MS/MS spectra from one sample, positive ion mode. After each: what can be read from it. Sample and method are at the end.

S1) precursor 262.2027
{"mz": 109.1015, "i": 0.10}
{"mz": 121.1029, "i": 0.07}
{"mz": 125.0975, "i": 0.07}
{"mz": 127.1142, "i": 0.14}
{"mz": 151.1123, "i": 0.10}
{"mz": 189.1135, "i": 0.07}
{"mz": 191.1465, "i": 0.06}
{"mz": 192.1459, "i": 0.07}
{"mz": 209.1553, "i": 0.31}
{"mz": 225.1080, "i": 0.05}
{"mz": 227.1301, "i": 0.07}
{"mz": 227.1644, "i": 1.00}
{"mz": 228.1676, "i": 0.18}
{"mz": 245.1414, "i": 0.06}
C13H28NO4+; most likely C13H24O4 as [M+NH4]+. No structure assigned. Estimated probability 0.94. RT = 2.9 min.
Fragment ions: 109.1015 C8H13+ loss of C5H15NO4 | 121.1029 C9H13+ loss of C4H15NO4 | 125.0975 C8H13O+ loss of C5H15NO3 | 127.1142 C8H15O+ loss of C5H13NO3 | 151.1123 C10H15O+ loss of C3H13NO3 | 189.1135 C9H17O4+ loss of C4H11N | 191.1465 C13H19O+ loss of H9NO3 | 209.1553 C13H21O2+ loss of 2 H2O + NH3 | 227.1644 C13H23O3+ loss of H2O + NH3

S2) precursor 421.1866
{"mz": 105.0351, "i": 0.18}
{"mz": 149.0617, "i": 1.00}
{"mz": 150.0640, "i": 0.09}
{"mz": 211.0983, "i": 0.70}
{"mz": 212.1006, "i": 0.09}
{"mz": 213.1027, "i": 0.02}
Composition C22H29O8+; not identified further. Estimated probability 1.00. RT = 3.2 min.
Fragment ions: 105.0351 C7H5O+ | 149.0617 C9H9O2+ | 211.0983 C11H15O4+

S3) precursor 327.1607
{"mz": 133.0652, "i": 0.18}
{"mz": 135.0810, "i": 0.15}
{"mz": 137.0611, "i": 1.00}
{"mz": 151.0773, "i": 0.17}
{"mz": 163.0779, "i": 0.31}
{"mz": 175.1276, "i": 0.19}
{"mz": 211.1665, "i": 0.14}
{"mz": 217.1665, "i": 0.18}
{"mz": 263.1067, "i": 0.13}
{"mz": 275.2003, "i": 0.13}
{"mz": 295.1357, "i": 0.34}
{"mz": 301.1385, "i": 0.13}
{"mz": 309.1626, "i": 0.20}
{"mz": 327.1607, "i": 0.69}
Composition C20H23O4+; not identified further. Estimated probability 1.00. RT = 2.9 min.
Fragment ions: 133.0652 C9H9O+ loss of C11H14O3 | 135.0810 C9H11O+ loss of C11H12O3 | 137.0611 C8H9O2+ loss of C12H14O2 | 151.0773 C9H11O2+ loss of C11H12O2 | 163.0779 C10H11O2+ loss of C10H12O2 | 263.1067 C18H15O2+ loss of C2H8O2 | 295.1357 C19H19O3+ loss of CH4O
Ranked candidates for C20H26O6 [M+H-2H2O]+: 0.24 Secoisolariciresinol, COc1cc(CC(CO)C(CO)Cc2ccc(O)c(OC)c2)ccc1O | 0.76 none of these

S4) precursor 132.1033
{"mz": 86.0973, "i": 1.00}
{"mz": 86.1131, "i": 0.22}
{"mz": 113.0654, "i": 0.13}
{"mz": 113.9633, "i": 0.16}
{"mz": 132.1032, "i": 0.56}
C6H14NO2+; most likely C6H13NO2 as [M+H]+. No structure assigned. Likely class: Carboxylic acids and derivatives. Estimated probability 0.97. RT = 5.0 min.
Fragment ions: 86.0973 C5H12N+ loss of CH2O2 | 132.1032 precursor
Ranked candidates for C6H13NO2 [M+H]+: 0.26 Leucine, CC(C)CC(N)C(=O)O | 0.24 Isoleucine, CCC(C)C(N)C(=O)O | 0.03 Norleucine, CCCCC(N)C(=O)O | 0.47 none of these

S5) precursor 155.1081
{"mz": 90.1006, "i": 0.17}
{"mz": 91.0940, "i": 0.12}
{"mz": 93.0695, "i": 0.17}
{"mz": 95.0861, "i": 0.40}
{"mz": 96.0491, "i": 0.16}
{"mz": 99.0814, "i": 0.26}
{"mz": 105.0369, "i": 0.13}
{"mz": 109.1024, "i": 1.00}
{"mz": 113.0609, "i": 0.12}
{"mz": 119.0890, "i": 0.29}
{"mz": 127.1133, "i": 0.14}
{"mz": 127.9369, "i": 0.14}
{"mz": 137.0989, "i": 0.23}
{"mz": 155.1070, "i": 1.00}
C9H15O2+; most likely C9H14O2 as [M+H]+. No structure assigned. Likely class: Lactones. Estimated probability 0.92. RT = 3.5 min.
Fragment ions: 93.0695 C7H9+ loss of C2H6O2 | 95.0861 C7H11+ loss of C2H4O2 | 99.0814 C6H11O+ loss of C3H4O | 109.1024 C8H13+ loss of CH2O2 | 113.0609 C6H9O2+ loss of C3H6 | 127.1133 C8H15O+ loss of CO | 137.0989 C9H13O+ loss of H2O | 155.1070 precursor
Ranked candidates for C9H14O2 [M+H]+: 0.16 Octahydrocoumarin, trans-(-)-, O=C1CCC2CCCCC2O1 | 0.16 5-pent-1-enyloxolan-2-one, CCCC=CC1CCC(=O)O1 | 0.05 5-(3-methylbut-1-enyl)oxolan-2-one, CC(C)C=CC1CCC(=O)O1 | 0.03 5-(2,2-dimethylcyclopropyl)oxolan-2-one, CC1(C)CC1C1CCC(=O)O1 | 0.60 none of these

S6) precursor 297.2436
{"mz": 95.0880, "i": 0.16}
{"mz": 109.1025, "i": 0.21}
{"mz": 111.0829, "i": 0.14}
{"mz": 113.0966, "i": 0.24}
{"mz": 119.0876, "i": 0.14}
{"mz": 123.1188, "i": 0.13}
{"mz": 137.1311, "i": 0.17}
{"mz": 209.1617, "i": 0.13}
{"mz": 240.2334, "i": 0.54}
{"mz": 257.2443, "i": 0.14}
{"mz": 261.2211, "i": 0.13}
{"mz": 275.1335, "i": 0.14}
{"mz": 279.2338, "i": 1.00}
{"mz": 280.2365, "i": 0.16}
Composition C18H33O3+; not identified further. Estimated probability 0.98. RT = 4.9 min.
Fragment ions: 95.0880 C7H11+ | 109.1025 C8H13+ loss of C10H20O3 | 111.0829 C7H11O+ loss of C11H22O2 | 113.0966 C7H13O+ loss of C11H20O2 | 119.0876 C9H11+ loss of C9H22O3 | 123.1188 C9H15+ loss of C9H18O3 | 261.2211 C18H29O+ loss of 2 H2O | 279.2338 C18H31O2+ loss of H2O

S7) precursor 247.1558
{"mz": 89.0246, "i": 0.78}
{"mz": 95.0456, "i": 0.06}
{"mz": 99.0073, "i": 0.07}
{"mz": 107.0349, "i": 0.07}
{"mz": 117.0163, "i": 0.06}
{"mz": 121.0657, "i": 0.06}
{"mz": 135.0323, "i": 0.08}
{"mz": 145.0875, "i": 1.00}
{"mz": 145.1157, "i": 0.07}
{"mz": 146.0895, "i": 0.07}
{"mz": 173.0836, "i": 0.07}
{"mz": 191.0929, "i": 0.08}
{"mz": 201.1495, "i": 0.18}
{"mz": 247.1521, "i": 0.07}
C12H23O5+; most likely C12H22O5 as [M+H]+. No structure assigned. Estimated probability 0.96. RT = 4.7 min.
Fragment ions: 89.0246 C3H5O3+ loss of C9H18O2 | 99.0073 C4H3O3+ loss of C8H20O2 | 107.0349 C3H7O4+ loss of C9H16O | 121.0657 C8H9O+ loss of C4H14O4 | 145.0875 C7H13O3+ loss of C5H10O2 | 173.0836 C8H13O4+ loss of C4H10O | 191.0929 C8H15O5+ loss of C4H8 | 201.1495 C11H21O3+ loss of CH2O2
Ranked candidates for C12H22O5 [M+H]+: 0.19 dibutyl (s)-malate, CCCCOC(=O)CC(O)C(=O)OCCCC | 0.06 butyl 2-(2-butoxy-2-oxoethoxy)acetate, CCCCOC(=O)COCC(=O)OCCCC | 0.75 none of these

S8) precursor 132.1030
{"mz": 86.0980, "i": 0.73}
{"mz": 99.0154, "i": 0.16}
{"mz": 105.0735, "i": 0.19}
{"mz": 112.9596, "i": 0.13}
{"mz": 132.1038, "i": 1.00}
C6H14NO2+; most likely C6H13NO2 as [M+H]+. No structure assigned. Likely class: Carboxylic acids and derivatives. Estimated probability 0.95. RT = 4.1 min.
Fragment ions: 86.0980 C5H12N+ loss of CH2O2 | 132.1038 precursor
Ranked candidates for C6H13NO2 [M+H]+: 0.26 Isoleucine, CCC(C)C(N)C(=O)O | 0.05 Leucine, CC(C)CC(N)C(=O)O | 0.69 none of these

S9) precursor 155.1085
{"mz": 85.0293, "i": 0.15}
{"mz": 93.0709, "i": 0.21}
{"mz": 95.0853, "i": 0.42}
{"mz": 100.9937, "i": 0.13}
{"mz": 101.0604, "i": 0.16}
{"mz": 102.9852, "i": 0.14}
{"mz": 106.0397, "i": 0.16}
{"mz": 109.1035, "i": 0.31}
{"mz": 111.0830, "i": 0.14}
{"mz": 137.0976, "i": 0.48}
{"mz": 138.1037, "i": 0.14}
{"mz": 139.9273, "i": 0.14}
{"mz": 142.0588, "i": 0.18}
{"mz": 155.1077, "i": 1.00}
Composition C9H15O2+; not identified further. Estimated probability 0.91. RT = 3.6 min.
Fragment ions: 85.0293 C4H5O2+ loss of C5H10 | 93.0709 C7H9+ loss of C2H6O2 | 95.0853 C7H11+ loss of C2H4O2 | 101.0604 C5H9O2+ loss of C4H6 | 109.1035 C8H13+ loss of CH2O2 | 111.0830 C7H11O+ loss of C2H4O | 137.0976 C9H13O+ loss of H2O | 155.1077 precursor

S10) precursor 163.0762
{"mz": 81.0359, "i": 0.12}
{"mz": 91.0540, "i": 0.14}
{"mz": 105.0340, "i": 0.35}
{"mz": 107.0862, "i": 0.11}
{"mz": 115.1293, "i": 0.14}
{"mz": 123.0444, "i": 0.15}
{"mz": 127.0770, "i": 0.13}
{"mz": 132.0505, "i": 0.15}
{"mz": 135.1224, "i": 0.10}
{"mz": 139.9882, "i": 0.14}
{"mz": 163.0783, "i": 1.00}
C10H11O2+; most likely C10H10O2 as [M+H]+. No structure assigned. Estimated probability 0.95. RT = 4.6 min.
Fragment ions: 81.0359 C5H5O+ loss of C5H6O | 91.0540 C7H7+ loss of C3H4O2 | 105.0340 C7H5O+ loss of C3H6O | 107.0862 C8H11+ loss of C2O2 | 123.0444 C7H7O2+ loss of C3H4 | 163.0783 precursor
Ranked candidates for C10H10O2 [M+H]+: 0.23 Allyl benzoate, C=CCOC(=O)c1ccccc1 | 0.10 Benzoylacetone, CC(=O)CC(=O)c1ccccc1 | 0.09 2-prop-1-en-2-yloxybenzaldehyde, C=C(C)Oc1ccccc1C=O | 0.58 none of these

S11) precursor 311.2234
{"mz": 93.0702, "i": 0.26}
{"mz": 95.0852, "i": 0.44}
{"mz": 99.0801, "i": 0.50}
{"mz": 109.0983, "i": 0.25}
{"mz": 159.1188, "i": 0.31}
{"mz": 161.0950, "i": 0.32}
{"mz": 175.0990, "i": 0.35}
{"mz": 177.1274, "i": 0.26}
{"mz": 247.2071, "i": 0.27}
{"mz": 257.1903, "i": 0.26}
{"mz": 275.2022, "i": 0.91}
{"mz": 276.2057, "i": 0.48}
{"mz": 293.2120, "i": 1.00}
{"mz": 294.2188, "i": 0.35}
Composition C18H31O4+; not identified further. Estimated probability 0.94. RT = 5.0 min.
Fragment ions: 93.0702 C7H9+ | 95.0852 C7H11+ | 99.0801 C6H11O+ | 159.1188 C12H15+ loss of C6H16O4 | 175.0990 C8H15O4+ loss of C10H16 | 177.1274 C12H17O+ loss of C6H14O3 | 247.2071 C17H27O+ loss of CH2O2 + H2O | 257.1903 C18H25O+ loss of 3 H2O | 275.2022 C18H27O2+ loss of 2 H2O | 293.2120 C18H29O3+ loss of H2O

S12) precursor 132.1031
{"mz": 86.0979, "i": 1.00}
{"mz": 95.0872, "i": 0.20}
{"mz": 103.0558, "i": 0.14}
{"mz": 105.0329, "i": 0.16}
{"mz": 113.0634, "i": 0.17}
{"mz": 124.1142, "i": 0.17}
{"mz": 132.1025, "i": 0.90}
C6H14NO2+; most likely C6H13NO2 as [M+H]+. No structure assigned. Likely class: Carboxylic acids and derivatives. Estimated probability 0.98. RT = 2.9 min.
Fragment ions: 86.0979 C5H12N+ loss of CH2O2 | 132.1025 precursor
Ranked candidates for C6H13NO2 [M+H]+: 0.15 Isoleucine, CCC(C)C(N)C(=O)O | 0.06 Leucine, CC(C)CC(N)C(=O)O | 0.79 none of these

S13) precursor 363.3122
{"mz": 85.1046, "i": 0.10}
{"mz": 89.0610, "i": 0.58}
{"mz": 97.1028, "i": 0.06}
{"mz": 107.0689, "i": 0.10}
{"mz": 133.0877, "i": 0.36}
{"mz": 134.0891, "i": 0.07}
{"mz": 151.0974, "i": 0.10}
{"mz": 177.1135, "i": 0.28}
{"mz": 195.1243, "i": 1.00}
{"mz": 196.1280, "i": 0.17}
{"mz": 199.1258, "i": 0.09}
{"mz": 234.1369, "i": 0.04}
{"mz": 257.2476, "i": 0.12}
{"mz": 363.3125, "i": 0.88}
Composition C20H43O5+; not identified further. Estimated probability 1.00. RT = 6.7 min.
Fragment ions: 97.1028 C7H13+ | 151.0974 C6H15O4+ | 195.1243 C8H19O5+ loss of C12H24 | 257.2476 C16H33O2+ loss of C4H10O3 | 363.3125 precursor

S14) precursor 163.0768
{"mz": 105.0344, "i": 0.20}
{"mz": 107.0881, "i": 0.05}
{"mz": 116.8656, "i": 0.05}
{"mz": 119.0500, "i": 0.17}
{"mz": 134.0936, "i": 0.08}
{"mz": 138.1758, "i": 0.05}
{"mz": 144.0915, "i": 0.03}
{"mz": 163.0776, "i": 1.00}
Composition C10H11O2+; not identified further. Possibly formed in the source. Estimated probability 1.00. RT = 5.7 min.
Fragment ions: 105.0344 C7H5O+ loss of C3H6O | 107.0881 C8H11+ loss of C2O2 | 119.0500 C8H7O+ loss of C2H4O | 163.0776 precursor

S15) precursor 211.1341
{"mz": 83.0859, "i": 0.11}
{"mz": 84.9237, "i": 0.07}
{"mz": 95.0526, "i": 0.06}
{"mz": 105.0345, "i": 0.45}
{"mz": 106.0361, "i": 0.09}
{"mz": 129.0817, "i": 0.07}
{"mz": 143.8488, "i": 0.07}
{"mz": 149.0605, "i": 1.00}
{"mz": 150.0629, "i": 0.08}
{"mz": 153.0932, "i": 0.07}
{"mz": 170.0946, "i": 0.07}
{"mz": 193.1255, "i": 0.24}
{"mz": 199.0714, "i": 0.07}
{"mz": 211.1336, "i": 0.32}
Composition C12H19O3+; not identified further. Estimated probability 0.97. RT = 4.5 min.
Fragment ions: 83.0859 C6H11+ loss of C6H8O3 | 105.0345 C7H5O+ loss of C5H14O2 | 149.0605 C9H9O2+ loss of C3H10O | 153.0932 C9H13O2+ loss of C3H6O | 193.1255 C12H17O2+ loss of H2O | 211.1336 precursor

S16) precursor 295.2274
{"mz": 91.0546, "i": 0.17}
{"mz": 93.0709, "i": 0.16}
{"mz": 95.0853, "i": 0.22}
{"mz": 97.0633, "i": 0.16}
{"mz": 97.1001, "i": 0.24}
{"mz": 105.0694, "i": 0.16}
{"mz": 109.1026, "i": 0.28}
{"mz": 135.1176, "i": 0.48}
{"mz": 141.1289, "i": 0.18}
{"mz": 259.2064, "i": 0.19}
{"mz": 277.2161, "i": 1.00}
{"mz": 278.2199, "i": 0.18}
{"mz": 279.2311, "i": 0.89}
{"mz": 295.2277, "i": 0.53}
Composition C18H31O3+; not identified further. Estimated probability 0.99. RT = 5.3 min.
Fragment ions: 91.0546 C7H7+ | 93.0709 C7H9+ | 95.0853 C7H11+ | 105.0694 C8H9+ loss of C10H22O3 | 109.1026 C8H13+ loss of C10H18O3 | 135.1176 C10H15+ loss of C8H16O3 | 141.1289 C9H17O+ loss of C9H14O2 | 259.2064 C18H27O+ loss of 2 H2O | 277.2161 C18H29O2+ loss of H2O | 295.2277 precursor

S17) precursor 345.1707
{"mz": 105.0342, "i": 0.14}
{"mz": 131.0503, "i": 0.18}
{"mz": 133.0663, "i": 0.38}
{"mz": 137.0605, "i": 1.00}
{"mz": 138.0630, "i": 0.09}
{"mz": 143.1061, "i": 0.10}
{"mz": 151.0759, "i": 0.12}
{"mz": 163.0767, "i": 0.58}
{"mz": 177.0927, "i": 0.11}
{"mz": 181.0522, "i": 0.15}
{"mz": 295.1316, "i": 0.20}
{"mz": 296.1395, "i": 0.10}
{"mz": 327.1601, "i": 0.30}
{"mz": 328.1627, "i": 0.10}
Composition C20H25O5+; not identified further. Likely class: Dibenzylbutane lignans. Estimated probability 1.00. RT = 2.9 min.
Fragment ions: 105.0342 C7H5O+ | 131.0503 C9H7O+ | 133.0663 C9H9O+ | 137.0605 C8H9O2+ | 151.0759 C9H11O2+ loss of C11H14O3 | 163.0767 C10H11O2+ loss of C10H14O3 | 177.0927 C11H13O2+ loss of C9H12O3 | 181.0522 C9H9O4+ loss of C11H16O | 327.1601 C20H23O4+ loss of H2O

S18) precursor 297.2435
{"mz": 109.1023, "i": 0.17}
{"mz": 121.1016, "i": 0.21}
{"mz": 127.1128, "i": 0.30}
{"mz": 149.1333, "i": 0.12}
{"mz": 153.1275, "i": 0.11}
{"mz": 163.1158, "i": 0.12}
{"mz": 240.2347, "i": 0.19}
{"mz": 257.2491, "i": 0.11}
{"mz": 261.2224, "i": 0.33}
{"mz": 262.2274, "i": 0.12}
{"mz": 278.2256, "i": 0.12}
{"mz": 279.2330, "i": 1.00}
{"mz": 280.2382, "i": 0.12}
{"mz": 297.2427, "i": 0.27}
Composition C18H33O3+; not identified further. Estimated probability 0.98. RT = 5.0 min.
Fragment ions: 109.1023 C8H13+ loss of C10H20O3 | 121.1016 C9H13+ loss of C9H20O3 | 127.1128 C8H15O+ loss of C10H18O2 | 149.1333 C11H17+ loss of C7H16O3 | 153.1275 C10H17O+ loss of C8H16O2 | 261.2224 C18H29O+ loss of 2 H2O | 279.2330 C18H31O2+ loss of H2O | 297.2427 precursor

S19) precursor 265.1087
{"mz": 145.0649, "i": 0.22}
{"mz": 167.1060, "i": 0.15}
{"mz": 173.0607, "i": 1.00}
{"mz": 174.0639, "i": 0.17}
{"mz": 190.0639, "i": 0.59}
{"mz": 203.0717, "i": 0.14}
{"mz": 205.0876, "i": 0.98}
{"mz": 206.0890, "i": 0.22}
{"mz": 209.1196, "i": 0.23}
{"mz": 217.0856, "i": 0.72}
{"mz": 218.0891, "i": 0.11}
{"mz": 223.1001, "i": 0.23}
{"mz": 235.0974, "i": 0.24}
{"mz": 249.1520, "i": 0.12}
Composition C14H17O5+; not identified further. Estimated probability 1.00. RT = 3.1 min.
Fragment ions: 145.0649 C10H9O+ loss of C4H8O4 | 173.0607 C11H9O2+ loss of C3H8O3 | 203.0717 C12H11O3+ loss of C2H6O2 | 205.0876 C12H13O3+ loss of C2H4O2 | 209.1196 C12H17O3+ loss of C2O2 | 217.0856 C13H13O3+ loss of CH4O2 | 223.1001 C12H15O4+ loss of C2H2O | 235.0974 C13H15O4+ loss of CH2O

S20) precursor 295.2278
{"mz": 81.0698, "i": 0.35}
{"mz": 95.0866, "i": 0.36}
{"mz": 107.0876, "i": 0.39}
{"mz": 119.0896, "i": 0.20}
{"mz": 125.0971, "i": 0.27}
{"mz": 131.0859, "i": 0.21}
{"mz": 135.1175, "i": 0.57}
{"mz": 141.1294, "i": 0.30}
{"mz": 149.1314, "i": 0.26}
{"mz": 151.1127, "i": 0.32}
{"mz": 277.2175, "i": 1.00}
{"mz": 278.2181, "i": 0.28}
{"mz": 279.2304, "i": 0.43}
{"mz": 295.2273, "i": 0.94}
Composition C18H31O3+; not identified further. Estimated probability 1.00. RT = 5.3 min.
Fragment ions: 81.0698 C6H9+ | 95.0866 C7H11+ | 107.0876 C8H11+ loss of C10H20O3 | 125.0971 C8H13O+ loss of C10H18O2 | 131.0859 C10H11+ loss of C8H20O3 | 135.1175 C10H15+ loss of C8H16O3 | 141.1294 C9H17O+ loss of C9H14O2 | 151.1127 C10H15O+ loss of C8H16O2 | 277.2175 C18H29O2+ loss of H2O | 295.2273 precursor

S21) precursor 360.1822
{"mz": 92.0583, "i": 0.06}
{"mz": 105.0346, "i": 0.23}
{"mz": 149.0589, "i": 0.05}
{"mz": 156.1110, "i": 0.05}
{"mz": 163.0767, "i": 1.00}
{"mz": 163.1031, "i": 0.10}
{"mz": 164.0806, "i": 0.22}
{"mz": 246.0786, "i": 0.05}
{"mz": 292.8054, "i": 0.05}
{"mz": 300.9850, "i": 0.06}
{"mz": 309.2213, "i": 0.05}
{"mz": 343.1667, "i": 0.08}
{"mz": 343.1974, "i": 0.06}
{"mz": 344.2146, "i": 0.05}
Composition C20H26NO5+; not identified further. Estimated probability 0.91. RT = 9.4 min.
Fragment ions: 105.0346 C7H5O+ | 163.0767 C10H11O2+ loss of C10H15NO3 | 246.0786 C13H12NO4+ loss of C7H14O

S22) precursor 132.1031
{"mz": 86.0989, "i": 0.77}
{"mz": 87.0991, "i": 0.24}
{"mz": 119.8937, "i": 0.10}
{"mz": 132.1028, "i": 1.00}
C6H14NO2+; most likely C6H13NO2 as [M+H]+. No structure assigned. Likely class: Carboxylic acids and derivatives. Estimated probability 0.93. RT = 5.0 min.
Fragment ions: 86.0989 C5H12N+ loss of CH2O2 | 132.1028 precursor
Ranked candidates for C6H13NO2 [M+H]+: 0.26 Isoleucine, CCC(C)C(N)C(=O)O | 0.04 Leucine, CC(C)CC(N)C(=O)O | 0.70 none of these

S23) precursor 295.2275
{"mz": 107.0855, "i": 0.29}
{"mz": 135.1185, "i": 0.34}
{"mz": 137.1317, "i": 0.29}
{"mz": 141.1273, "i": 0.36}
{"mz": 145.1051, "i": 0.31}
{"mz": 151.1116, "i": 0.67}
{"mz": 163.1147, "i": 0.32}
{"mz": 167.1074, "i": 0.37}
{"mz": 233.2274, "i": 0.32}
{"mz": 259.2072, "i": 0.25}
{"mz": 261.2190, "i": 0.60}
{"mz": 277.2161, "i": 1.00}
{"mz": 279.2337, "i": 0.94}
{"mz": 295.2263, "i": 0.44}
Best ion formula, uncertain: C18H31O3+. Estimated probability 0.80. RT = 5.1 min.
Fragment ions: 107.0855 C8H11+ loss of C10H20O3 | 135.1185 C10H15+ loss of C8H16O3 | 141.1273 C9H17O+ loss of C9H14O2 | 151.1116 C10H15O+ loss of C8H16O2 | 163.1147 C11H15O+ loss of C7H16O2 | 167.1074 C10H15O2+ loss of C8H16O | 233.2274 C17H29+ loss of CH2O3 | 259.2072 C18H27O+ loss of 2 H2O | 277.2161 C18H29O2+ loss of H2O

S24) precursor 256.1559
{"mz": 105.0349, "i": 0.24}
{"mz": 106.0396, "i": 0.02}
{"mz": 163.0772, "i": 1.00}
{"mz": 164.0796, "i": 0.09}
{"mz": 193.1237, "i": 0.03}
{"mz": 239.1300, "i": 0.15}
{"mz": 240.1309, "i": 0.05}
C13H22NO4+; most likely C13H18O4 as [M+NH4]+. No structure assigned. Likely class: Benzene and substituted derivatives. Estimated probability 0.97. RT = 4.0 min.
Fragment ions: 105.0349 C7H5O+ loss of C6H17NO3 | 163.0772 C10H11O2+ loss of C3H11NO2 | 239.1300 C13H19O4+ loss of NH3
Ranked candidates for C13H18O4 [M+NH4]+: 0.13 1-(1-hydroxypropan-2-yloxy)propan-2-yl benzoate, CC(CO)OCC(C)OC(=O)c1ccccc1 | 0.10 1-(2-hydroxypropoxy)propan-2-yl benzoate, CC(O)COCC(C)OC(=O)c1ccccc1 | 0.08 2-(2-hydroxypropoxy)propyl benzoate, CC(O)COC(C)COC(=O)c1ccccc1 | 0.05 2-(1-hydroxypropan-2-yloxy)propyl benzoate, CC(CO)OC(C)COC(=O)c1ccccc1 | 0.64 none of these

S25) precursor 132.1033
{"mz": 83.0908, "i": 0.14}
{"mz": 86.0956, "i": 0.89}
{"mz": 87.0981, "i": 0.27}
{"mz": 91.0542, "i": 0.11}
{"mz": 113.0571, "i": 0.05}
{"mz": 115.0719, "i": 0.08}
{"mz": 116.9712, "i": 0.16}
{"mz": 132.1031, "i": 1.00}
C6H14NO2+; most likely C6H13NO2 as [M+H]+. No structure assigned. Likely class: Carboxylic acids and derivatives. Estimated probability 0.98. RT = 2.9 min.
Fragment ions: 86.0956 C5H12N+ loss of CH2O2 | 132.1031 precursor
Ranked candidates for C6H13NO2 [M+H]+: 0.26 Leucine, CC(C)CC(N)C(=O)O | 0.04 (2-amino-3-methylbutan-2-yl) formate, CC(C)C(C)(N)OC=O | 0.04 Isoleucine, CCC(C)C(N)C(=O)O | 0.66 none of these

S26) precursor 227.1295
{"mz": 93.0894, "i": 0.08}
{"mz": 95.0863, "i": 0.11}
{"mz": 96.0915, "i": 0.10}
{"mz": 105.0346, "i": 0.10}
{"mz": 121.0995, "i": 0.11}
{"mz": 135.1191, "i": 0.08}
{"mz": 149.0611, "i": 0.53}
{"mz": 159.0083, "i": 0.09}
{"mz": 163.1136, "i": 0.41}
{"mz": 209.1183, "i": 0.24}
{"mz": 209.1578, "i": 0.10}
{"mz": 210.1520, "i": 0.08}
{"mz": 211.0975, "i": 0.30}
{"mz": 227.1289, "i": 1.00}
Composition C12H19O4+; not identified further. Estimated probability 0.97. RT = 3.7 min.
Fragment ions: 95.0863 C7H11+ loss of C5H8O4 | 105.0346 C7H5O+ loss of C5H14O3 | 135.1191 C10H15+ loss of C2H4O4 | 149.0611 C9H9O2+ loss of C3H10O2 | 163.1136 C11H15O+ loss of CH2O2 + H2O | 209.1183 C12H17O3+ loss of H2O | 211.0975 C11H15O4+ loss of CH4 | 227.1289 precursor

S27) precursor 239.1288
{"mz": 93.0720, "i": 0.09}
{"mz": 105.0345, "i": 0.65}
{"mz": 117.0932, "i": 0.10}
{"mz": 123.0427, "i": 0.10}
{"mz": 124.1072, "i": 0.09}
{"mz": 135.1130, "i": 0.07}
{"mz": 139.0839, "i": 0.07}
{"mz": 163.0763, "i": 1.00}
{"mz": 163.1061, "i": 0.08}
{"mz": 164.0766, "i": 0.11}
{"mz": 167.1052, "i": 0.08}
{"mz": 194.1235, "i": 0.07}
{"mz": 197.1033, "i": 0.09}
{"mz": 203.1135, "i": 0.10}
C13H19O4+; most likely C13H18O4 as [M+H]+. No structure assigned. Likely class: Benzene and substituted derivatives. Estimated probability 0.92. RT = 5.1 min.
Fragment ions: 93.0720 C7H9+ loss of C6H10O4 | 105.0345 C7H5O+ loss of C6H14O3 | 117.0932 C6H13O2+ loss of C7H6O2 | 163.0763 C10H11O2+ loss of C3H8O2
Ranked candidates for C13H18O4 [M+H]+: 0.38 1-(2-hydroxypropoxy)propan-2-yl benzoate, CC(O)COCC(C)OC(=O)c1ccccc1 | 0.10 1-(1-hydroxypropan-2-yloxy)propan-2-yl benzoate, CC(CO)OCC(C)OC(=O)c1ccccc1 | 0.52 none of these

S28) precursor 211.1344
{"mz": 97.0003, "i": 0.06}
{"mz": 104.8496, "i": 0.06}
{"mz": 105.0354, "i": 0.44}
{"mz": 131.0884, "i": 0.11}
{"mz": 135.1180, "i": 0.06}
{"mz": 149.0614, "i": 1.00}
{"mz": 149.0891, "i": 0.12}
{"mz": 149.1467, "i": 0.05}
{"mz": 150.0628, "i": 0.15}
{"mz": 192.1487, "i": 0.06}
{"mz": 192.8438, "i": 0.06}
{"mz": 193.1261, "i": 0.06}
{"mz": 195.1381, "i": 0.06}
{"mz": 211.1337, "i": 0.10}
Composition C12H19O3+; not identified further. Estimated probability 0.96. RT = 4.4 min.
Fragment ions: 105.0354 C7H5O+ loss of C5H14O2 | 135.1180 C10H15+ loss of C2H4O3 | 149.0614 C9H9O2+ loss of C3H10O | 211.1337 precursor

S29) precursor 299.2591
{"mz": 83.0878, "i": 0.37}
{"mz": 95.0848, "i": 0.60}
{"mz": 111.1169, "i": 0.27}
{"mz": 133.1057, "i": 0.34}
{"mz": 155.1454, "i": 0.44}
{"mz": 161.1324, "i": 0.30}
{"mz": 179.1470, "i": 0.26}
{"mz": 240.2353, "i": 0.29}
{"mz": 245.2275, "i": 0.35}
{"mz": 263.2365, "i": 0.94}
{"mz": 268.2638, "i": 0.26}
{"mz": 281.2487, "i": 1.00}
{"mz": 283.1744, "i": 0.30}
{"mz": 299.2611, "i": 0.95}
Composition C18H35O3+; not identified further. Estimated probability 0.99. RT = 5.5 min.
Fragment ions: 83.0878 C6H11+ | 95.0848 C7H11+ | 111.1169 C8H15+ loss of C10H20O3 | 155.1454 C10H19O+ loss of C8H16O2 | 161.1324 C12H17+ loss of C6H18O3 | 245.2275 C18H29+ loss of 3 H2O | 263.2365 C18H31O+ loss of 2 H2O | 281.2487 C18H33O2+ loss of H2O | 299.2611 precursor

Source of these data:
Organism or sample type: Homo sapiens
Instrument: maXis
Preparation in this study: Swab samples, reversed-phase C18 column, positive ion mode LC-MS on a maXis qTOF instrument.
Method: C18 column, positive mode, maXis
Material: skin swab, hand
Data set: Surferbiome Morocco
Keywords: surferbiome, americangut
